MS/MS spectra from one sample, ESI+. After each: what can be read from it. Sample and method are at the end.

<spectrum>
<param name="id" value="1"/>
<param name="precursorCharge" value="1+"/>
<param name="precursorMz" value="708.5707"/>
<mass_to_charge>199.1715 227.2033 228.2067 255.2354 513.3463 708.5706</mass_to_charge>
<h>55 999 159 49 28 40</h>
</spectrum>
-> Likely formula C38H74O10 ([M+NH4]+, ion C38H78NO10+). Likely class: Glycerolipids. Elutes at 633 s.
Assigned peaks: 708.5706 = C38H78NO10+ precursor; 255.2354 = C16H31O2+; 227.2033 = C14H27O2+; 199.1715 = C12H23O2+
Possible structures for C38H74O10 [M+NH4]+ (probability): CCCCCCCCCCCC(=O)OCCOCCOCCOCCOCCOCCOCCOC(=O)CCCCCCCCCCC 48%; other 52%

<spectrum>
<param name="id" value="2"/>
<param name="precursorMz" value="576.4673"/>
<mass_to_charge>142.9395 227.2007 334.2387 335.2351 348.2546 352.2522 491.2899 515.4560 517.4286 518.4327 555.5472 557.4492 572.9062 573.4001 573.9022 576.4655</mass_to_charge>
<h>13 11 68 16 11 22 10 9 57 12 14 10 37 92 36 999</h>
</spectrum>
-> Not annotated. Elutes at 667 s.

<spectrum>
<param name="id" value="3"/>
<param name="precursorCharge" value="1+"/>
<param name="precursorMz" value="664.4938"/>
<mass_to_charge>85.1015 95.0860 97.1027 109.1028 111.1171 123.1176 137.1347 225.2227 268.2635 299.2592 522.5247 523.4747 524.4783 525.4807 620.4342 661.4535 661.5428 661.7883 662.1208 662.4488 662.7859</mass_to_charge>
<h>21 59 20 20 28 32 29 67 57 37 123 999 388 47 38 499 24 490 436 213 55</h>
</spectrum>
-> phosphatidylethanolamine; PE 30:0; C35H70NO8P; [M+H]+. Elutes at 786 s.
Assigned peaks: 523.4747 = C33H63O4+; 268.2635 = C17H34NO+; 225.2227 = C15H29O+; 95.0860 = C7H11+

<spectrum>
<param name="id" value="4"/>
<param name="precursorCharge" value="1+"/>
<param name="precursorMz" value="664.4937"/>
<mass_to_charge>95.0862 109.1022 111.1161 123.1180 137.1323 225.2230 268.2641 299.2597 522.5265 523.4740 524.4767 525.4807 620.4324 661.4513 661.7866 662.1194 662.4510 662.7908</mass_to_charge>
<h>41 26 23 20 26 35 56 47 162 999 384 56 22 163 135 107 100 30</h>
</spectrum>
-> Level 3: PE 30:0 | C35H70NO8P | [M+H]+. Only the total of carbons and double bonds is known. Elutes at 787 s.
Assigned peaks: 523.4740 = C33H63O4+; 522.5265 = C34H68NO2+; 299.2597 = C18H35O3+; 268.2641 = C17H34NO+; 95.0862 = C7H11+

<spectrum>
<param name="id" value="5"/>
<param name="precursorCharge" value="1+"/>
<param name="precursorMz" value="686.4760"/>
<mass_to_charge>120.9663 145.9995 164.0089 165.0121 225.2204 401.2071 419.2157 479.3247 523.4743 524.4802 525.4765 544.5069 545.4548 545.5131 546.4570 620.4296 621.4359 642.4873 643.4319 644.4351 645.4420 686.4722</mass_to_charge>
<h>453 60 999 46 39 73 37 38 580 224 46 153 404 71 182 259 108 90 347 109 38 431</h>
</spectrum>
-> Likely formula C35H70NO8P ([M+Na]+, ion C35H70NNaO8P+). Likely class: Glycerophospholipids. Elutes at 789 s.
Assigned peaks: 686.4722 = C35H70NNaO8P+ precursor; 643.4319 = C33H65NaO8P+ loss of C2H5N; 642.4873 = C34H70NNaO6P+ loss of CO2; 545.4548 = C33H62NaO4+; 401.2071 = C18H35NaO6P+; 164.0089 = C2H8NNaO4P+

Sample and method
Source: Homo sapiens
MS platform: maXis
Study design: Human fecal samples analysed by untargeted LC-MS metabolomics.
Preparation in this study: C18 reversed-phase UPLC coupled to Bruker Daltonics maXis Impact QTOF mass spectrometer.
Run details: material: feces; method: C18 reversed-phase UPLC, Bruker maXis Impact QTOF
Data set: ONR - Human- QTOF
Accession: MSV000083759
